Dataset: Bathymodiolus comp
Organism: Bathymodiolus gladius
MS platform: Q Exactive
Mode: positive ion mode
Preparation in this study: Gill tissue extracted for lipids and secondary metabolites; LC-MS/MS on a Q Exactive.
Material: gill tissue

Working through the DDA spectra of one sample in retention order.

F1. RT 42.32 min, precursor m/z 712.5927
strong (>30%): 89.0602 133.0860 85.1016 [C6H13+] 71.0861 [C5H11+]
medium (5-30%): 57.0707 [C4H9+] 59.0499 [C3H7O+] 90.9771 177.1123 117.0912 [C6H13O2+]
weak (<5%): 313.9311
Assignment: C38H82NO10+; most likely C38H78O10 as [M+NH4]+. No structure assigned. Likely class: Organooxygen compounds.
Chance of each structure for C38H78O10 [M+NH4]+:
CCCCCCCCCCCCCCCCCCCCOCCOCCOCCOCCOCCOCCOCCOCCOCCO (in silico) 14%
CCCCCCCCCCCCCCCCCCOCCOCCOCCOCCOCCOCCOCCOCCOCCOCC 5%
CCCCCCCCCCCCCCCCCCOCC(C)OCC(C)OCCOCCOCCOCCOCCOCCOCCO (in silico) 3%
none of these 78%

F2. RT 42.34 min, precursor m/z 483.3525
strong (>30%): 59.0499 [C3H7O+]
medium (5-30%): 117.0912 [C6H13O2+] 101.0601 [C5H9O2+] 90.9771 57.0344 [C3H5O+] 89.0602 [C4H9O2+]
weak (<5%): 133.0860 [C6H13O3+] 360.7859 175.1328 115.0759
Assignment: PPG (8), CC(O)COC(C)COC(C)COC(C)COC(C)COC(C)COC(C)COC(C)CO or a close isomer (C24H50O9, [M+H]+). Likely class: Organooxygen compounds.
Chance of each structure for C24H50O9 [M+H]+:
PPG (8), CC(O)COC(C)COC(C)COC(C)COC(C)COC(C)COC(C)COC(C)CO 43%
none of these 57%

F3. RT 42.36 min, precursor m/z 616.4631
strong (>30%): 59.0499 [C3H7O+] 117.0913 [C6H13O2+]
medium (5-30%): 89.0602 [C4H9O2+] 90.9771 57.0342 [C3H5O+] 133.0858 [C6H13O3+]
weak (<5%): 362.7855 87.0446 [C4H7O2+] 571.7684 115.0757
Assignment: PPG (10), CC(O)COC(C)COC(C)COC(C)COC(C)COC(C)COC(C)COC(C)COC(C)COC(C)CO or a close isomer (C30H62O11, [M+NH4]+). Likely class: Organooxygen compounds.
Chance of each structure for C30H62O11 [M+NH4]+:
PPG (10), CC(O)COC(C)COC(C)COC(C)COC(C)COC(C)COC(C)COC(C)COC(C)COC(C)CO 29%
none of these 71%

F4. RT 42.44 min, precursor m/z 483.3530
strong (>30%): 59.0499 [C3H7O+]
medium (5-30%): 117.0911 [C6H13O2+] 101.0600 [C5H9O2+] 57.0343 [C3H5O+] 90.9770 66.9783 89.0601 [C4H9O2+]
weak (<5%): 360.7863 334.8058 133.0861
Assignment: PPG (8), CC(O)COC(C)COC(C)COC(C)COC(C)COC(C)COC(C)COC(C)CO or a close isomer (C24H50O9, [M+H]+). Likely class: Organooxygen compounds.
Chance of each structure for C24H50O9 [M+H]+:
PPG (8), CC(O)COC(C)COC(C)COC(C)COC(C)COC(C)COC(C)COC(C)CO 43%
none of these 57%

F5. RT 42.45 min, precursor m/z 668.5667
strong (>30%): 89.0602 133.0862 85.1018 [C6H13+]
medium (5-30%): 71.0862 [C5H11+] 270.9783 57.0707 [C4H9+] 177.1123 87.0446 [C4H7O2+] 90.9771 288.9897
Assignment: C36H78NO9+; most likely C36H74O9 as [M+NH4]+. No structure assigned.

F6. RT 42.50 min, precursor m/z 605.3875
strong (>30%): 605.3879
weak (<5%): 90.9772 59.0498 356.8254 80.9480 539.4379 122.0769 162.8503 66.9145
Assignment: No annotation.

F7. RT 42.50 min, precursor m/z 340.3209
strong (>30%): 83.0861 [C6H11+] 69.0706 [C5H9+] 95.0860 [C7H11+] 97.1017 [C7H13+] 81.0705 [C6H9+] 109.1016 [C8H13+] 272.8738 181.9890 302.8667 57.0706 [C4H9+]
Assignment: Ion formula C21H42NO2+; adduct and structure open. Likely class: Fatty Acyls.

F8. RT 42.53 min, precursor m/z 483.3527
strong (>30%): 59.0499 [C3H7O+]
medium (5-30%): 117.0913 [C6H13O2+] 101.0601 [C5H9O2+] 90.9771 57.0343 [C3H5O+] 67.0365 89.0603 [C4H9O2+]
weak (<5%): 334.8050 360.7857 133.0864
Assignment: PPG (8), CC(O)COC(C)COC(C)COC(C)COC(C)COC(C)COC(C)COC(C)CO or a close isomer (C24H50O9, [M+H]+). Likely class: Organooxygen compounds.
Chance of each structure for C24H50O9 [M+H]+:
PPG (8), CC(O)COC(C)COC(C)COC(C)COC(C)COC(C)COC(C)COC(C)CO 43%
none of these 57%

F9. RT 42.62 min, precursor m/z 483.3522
strong (>30%): 59.0499 [C3H7O+]
medium (5-30%): 117.0911 [C6H13O2+] 101.0600 [C5H9O2+] 57.0342 [C3H5O+] 90.9769 89.0600 [C4H9O2+] 67.0764
weak (<5%): 133.0860 [C6H13O3+] 115.0755 311.2572
Assignment: PPG (8), CC(O)COC(C)COC(C)COC(C)COC(C)COC(C)COC(C)COC(C)CO or a close isomer (C24H50O9, [M+H]+). Likely class: Organooxygen compounds.
Chance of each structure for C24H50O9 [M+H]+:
PPG (8), CC(O)COC(C)COC(C)COC(C)COC(C)COC(C)COC(C)COC(C)CO 43%
none of these 57%

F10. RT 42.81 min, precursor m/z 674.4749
strong (>30%): 184.0732 [C5H15NO4P+]
medium (5-30%): 59.0499 [C3H7O+]
weak (<5%): 117.0912 [C6H13O2+] 86.0968 [C5H12N+] 89.0602 90.9769 124.9994 57.0342 185.0769 83.0859
Assignment: Level 3: PC 28:2 | C36H68NO8P | [M+H]+. Only the total of carbons and double bonds is known.

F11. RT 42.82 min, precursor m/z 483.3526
strong (>30%): 59.0499 [C3H7O+]
medium (5-30%): 117.0912 [C6H13O2+] 101.0600 [C5H9O2+] 89.0601 [C4H9O2+] 90.9771 57.0344 [C3H5O+]
weak (<5%): 334.8083 133.0860 [C6H13O3+] 360.7861 175.1329
Assignment: PPG (8), CC(O)COC(C)COC(C)COC(C)COC(C)COC(C)COC(C)COC(C)CO or a close isomer (C24H50O9, [M+H]+). Likely class: Organooxygen compounds.
Chance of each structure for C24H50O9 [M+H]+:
PPG (8), CC(O)COC(C)COC(C)COC(C)COC(C)COC(C)COC(C)COC(C)CO 43%
none of these 57%

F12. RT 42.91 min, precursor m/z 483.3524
strong (>30%): 59.0499 [C3H7O+]
medium (5-30%): 117.0912 [C6H13O2+] 101.0600 [C5H9O2+] 90.9770 57.0342 [C3H5O+] 66.9069 89.0604 [C4H9O2+]
weak (<5%): 360.7849 133.0858 334.8055
Assignment: PPG (8), CC(O)COC(C)COC(C)COC(C)COC(C)COC(C)COC(C)COC(C)CO or a close isomer (C24H50O9, [M+H]+). Likely class: Organooxygen compounds.
Chance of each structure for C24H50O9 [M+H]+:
PPG (8), CC(O)COC(C)COC(C)COC(C)COC(C)COC(C)COC(C)COC(C)CO 43%
none of these 57%

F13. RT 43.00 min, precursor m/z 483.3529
strong (>30%): 59.0499 [C3H7O+]
medium (5-30%): 117.0914 [C6H13O2+] 101.0602 [C5H9O2+] 90.9771 57.0344 [C3H5O+] 66.8959 89.0600 [C4H9O2+]
weak (<5%): 334.8065 133.0859 57.0707
Assignment: PPG (8), CC(O)COC(C)COC(C)COC(C)COC(C)COC(C)COC(C)COC(C)CO or a close isomer (C24H50O9, [M+H]+). Likely class: Organooxygen compounds.
Chance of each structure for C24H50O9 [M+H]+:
PPG (8), CC(O)COC(C)COC(C)COC(C)COC(C)COC(C)COC(C)COC(C)CO 43%
none of these 57%

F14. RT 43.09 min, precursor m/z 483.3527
strong (>30%): 59.0499 [C3H7O+]
medium (5-30%): 117.0914 [C6H13O2+] 101.0602 [C5H9O2+] 90.9772 89.0604 [C4H9O2+] 57.0344 [C3H5O+]
weak (<5%): 115.0760 360.7844 133.0857 175.1328
Assignment: PPG (8), CC(O)COC(C)COC(C)COC(C)COC(C)COC(C)COC(C)COC(C)CO or a close isomer (C24H50O9, [M+H]+). Likely class: Organooxygen compounds.
Chance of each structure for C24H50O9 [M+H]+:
PPG (8), CC(O)COC(C)COC(C)COC(C)COC(C)COC(C)COC(C)COC(C)CO 43%
none of these 57%

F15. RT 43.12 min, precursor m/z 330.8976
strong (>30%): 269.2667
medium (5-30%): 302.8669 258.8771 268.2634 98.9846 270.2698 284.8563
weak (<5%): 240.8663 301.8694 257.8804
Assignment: No confident match or formula.

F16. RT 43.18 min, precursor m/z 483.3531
strong (>30%): 59.0500 [C3H7O+]
medium (5-30%): 117.0913 [C6H13O2+] 101.0601 [C5H9O2+] 57.0343 [C3H5O+] 90.9772 89.0603 [C4H9O2+]
weak (<5%): 133.0860 57.0706 360.7855 115.0759
Assignment: PPG (8), CC(O)COC(C)COC(C)COC(C)COC(C)COC(C)COC(C)COC(C)CO or a close isomer (C24H50O9, [M+H]+). Likely class: Organooxygen compounds.
Chance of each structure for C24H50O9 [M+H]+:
PPG (8), CC(O)COC(C)COC(C)COC(C)COC(C)COC(C)COC(C)COC(C)CO 43%
none of these 57%

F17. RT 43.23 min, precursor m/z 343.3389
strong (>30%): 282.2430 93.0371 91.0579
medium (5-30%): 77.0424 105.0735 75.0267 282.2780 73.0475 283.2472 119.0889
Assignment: No confident match or formula.

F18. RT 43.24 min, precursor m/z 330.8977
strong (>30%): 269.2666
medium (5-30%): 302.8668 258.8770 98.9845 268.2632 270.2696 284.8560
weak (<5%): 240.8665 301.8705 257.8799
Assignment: No confident match or formula.

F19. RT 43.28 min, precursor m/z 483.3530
strong (>30%): 59.0499 [C3H7O+]
medium (5-30%): 117.0912 [C6H13O2+] 101.0600 [C5H9O2+] 90.9771 89.0601 [C4H9O2+] 66.9995 57.0342 [C3H5O+]
weak (<5%): 133.0861 334.8068 311.2577
Assignment: PPG (8), CC(O)COC(C)COC(C)COC(C)COC(C)COC(C)COC(C)COC(C)CO or a close isomer (C24H50O9, [M+H]+).
Chance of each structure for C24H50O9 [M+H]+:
PPG (8), CC(O)COC(C)COC(C)COC(C)COC(C)COC(C)COC(C)COC(C)CO 43%
none of these 57%

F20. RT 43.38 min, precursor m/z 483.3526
strong (>30%): 59.0499 [C3H7O+]
medium (5-30%): 101.0601 [C5H9O2+] 117.0912 [C6H13O2+] 90.9772 57.0342 [C3H5O+] 89.0602 [C4H9O2+]
weak (<5%): 115.0757 334.8074 360.7865 133.0862
Assignment: PPG (8), CC(O)COC(C)COC(C)COC(C)COC(C)COC(C)COC(C)COC(C)CO or a close isomer (C24H50O9, [M+H]+). Likely class: Organooxygen compounds.
Chance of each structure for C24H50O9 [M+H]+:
PPG (8), CC(O)COC(C)COC(C)COC(C)COC(C)COC(C)COC(C)COC(C)CO 43%
none of these 57%

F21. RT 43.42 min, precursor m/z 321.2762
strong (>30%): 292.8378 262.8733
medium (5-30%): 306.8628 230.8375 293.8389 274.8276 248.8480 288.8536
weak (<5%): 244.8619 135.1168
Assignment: Unknown.

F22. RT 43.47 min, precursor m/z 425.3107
strong (>30%): 59.0499 [C3H7O+]
medium (5-30%): 117.0912 [C6H13O2+] 101.0601 [C5H9O2+] 71.0862 [C5H11+] 411.2574 57.0343 [C3H5O+] 365.1944 57.0707 [C4H9+]
weak (<5%): 85.1016 [C6H13+] 89.0603 [C4H9O2+]
Assignment: PPG (7), CC(O)COC(C)COC(C)COC(C)COC(C)COC(C)COC(C)CO or a close isomer (C21H44O8, [M+H]+). Likely class: Organooxygen compounds.
Chance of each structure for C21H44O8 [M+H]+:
PPG (7), CC(O)COC(C)COC(C)COC(C)COC(C)COC(C)COC(C)CO 47%
none of these 53%

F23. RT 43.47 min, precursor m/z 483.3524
strong (>30%): 59.0499 [C3H7O+]
medium (5-30%): 117.0912 [C6H13O2+] 101.0601 [C5H9O2+] 90.9771 57.0342 [C3H5O+] 66.9070 89.0600 [C4H9O2+]
weak (<5%): 133.0857 57.0706 334.8061
Assignment: PPG (8), CC(O)COC(C)COC(C)COC(C)COC(C)COC(C)COC(C)COC(C)CO or a close isomer (C24H50O9, [M+H]+). Likely class: Organooxygen compounds.
Chance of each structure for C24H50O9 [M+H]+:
PPG (8), CC(O)COC(C)COC(C)COC(C)COC(C)COC(C)COC(C)COC(C)CO 43%
none of these 57%

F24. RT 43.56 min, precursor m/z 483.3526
strong (>30%): 59.0499 [C3H7O+]
medium (5-30%): 117.0912 [C6H13O2+] 101.0600 [C5H9O2+] 57.0342 [C3H5O+] 89.0603 [C4H9O2+] 67.0012 90.9772
weak (<5%): 133.0863 [C6H13O3+] 115.0756 157.0836
Assignment: PPG (8), CC(O)COC(C)COC(C)COC(C)COC(C)COC(C)COC(C)COC(C)CO or a close isomer (C24H50O9, [M+H]+). Likely class: Organooxygen compounds.
Chance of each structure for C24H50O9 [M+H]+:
PPG (8), CC(O)COC(C)COC(C)COC(C)COC(C)COC(C)COC(C)COC(C)CO 43%
none of these 57%

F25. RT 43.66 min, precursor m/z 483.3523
strong (>30%): 59.0499 [C3H7O+]
medium (5-30%): 101.0599 [C5H9O2+] 117.0913 [C6H13O2+] 57.0343 [C3H5O+] 90.9769 89.0601 [C4H9O2+]
weak (<5%): 133.0858 [C6H13O3+] 115.0755 175.1328 334.8065
Assignment: PPG (8), CC(O)COC(C)COC(C)COC(C)COC(C)COC(C)COC(C)COC(C)CO or a close isomer (C24H50O9, [M+H]+). Likely class: Organooxygen compounds.
Chance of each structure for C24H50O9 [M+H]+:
PPG (8), CC(O)COC(C)COC(C)COC(C)COC(C)COC(C)COC(C)COC(C)CO 43%
none of these 57%

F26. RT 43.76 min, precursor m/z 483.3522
strong (>30%): 59.0499 [C3H7O+]
medium (5-30%): 101.0601 [C5H9O2+] 117.0911 [C6H13O2+] 89.0601 [C4H9O2+] 90.9770 57.0342 [C3H5O+]
weak (<5%): 57.0706 [C4H9+] 360.7851 133.0860 [C6H13O3+] 115.0756
Assignment: PPG (8), CC(O)COC(C)COC(C)COC(C)COC(C)COC(C)COC(C)COC(C)CO or a close isomer (C24H50O9, [M+H]+). Likely class: Organooxygen compounds.
Chance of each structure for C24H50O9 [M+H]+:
PPG (8), CC(O)COC(C)COC(C)COC(C)COC(C)COC(C)COC(C)COC(C)CO 43%
none of these 57%

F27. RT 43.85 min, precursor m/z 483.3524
strong (>30%): 59.0499 [C3H7O+]
medium (5-30%): 117.0911 [C6H13O2+] 101.0600 [C5H9O2+] 90.9769 89.0601 [C4H9O2+] 57.0343 [C3H5O+]
weak (<5%): 133.0857 [C6H13O3+] 334.8066 311.2592 57.0708
Assignment: PPG (8), CC(O)COC(C)COC(C)COC(C)COC(C)COC(C)COC(C)COC(C)CO or a close isomer (C24H50O9, [M+H]+). Likely class: Organooxygen compounds.
Chance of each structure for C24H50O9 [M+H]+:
PPG (8), CC(O)COC(C)COC(C)COC(C)COC(C)COC(C)COC(C)COC(C)CO 43%
none of these 57%

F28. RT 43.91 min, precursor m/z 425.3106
strong (>30%): 59.0499 [C3H7O+]
medium (5-30%): 117.0912 [C6H13O2+] 101.0600 411.2572 71.0861 57.0342 [C3H5O+] 365.1932 57.0706 86.0969 85.1017
Assignment: [M+H]+ of C21H44O8. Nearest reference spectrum PPG (7), CC(O)COC(C)COC(C)COC(C)COC(C)COC(C)COC(C)CO; the fit is partial, so an isomer is as likely.

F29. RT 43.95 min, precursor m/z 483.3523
strong (>30%): 59.0499 [C3H7O+]
medium (5-30%): 117.0912 [C6H13O2+] 101.0599 [C5H9O2+] 90.9770 57.0342 [C3H5O+] 67.0829 89.0602 [C4H9O2+]
weak (<5%): 133.0859 [C6H13O3+] 360.7836 175.1331
Assignment: PPG (8), CC(O)COC(C)COC(C)COC(C)COC(C)COC(C)COC(C)COC(C)CO or a close isomer (C24H50O9, [M+H]+). Likely class: Organooxygen compounds.
Chance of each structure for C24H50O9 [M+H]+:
PPG (8), CC(O)COC(C)COC(C)COC(C)COC(C)COC(C)COC(C)COC(C)CO 43%
none of these 57%

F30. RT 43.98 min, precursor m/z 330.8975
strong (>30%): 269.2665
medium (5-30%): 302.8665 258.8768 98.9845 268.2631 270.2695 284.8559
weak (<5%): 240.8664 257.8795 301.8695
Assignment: No confident match or formula.
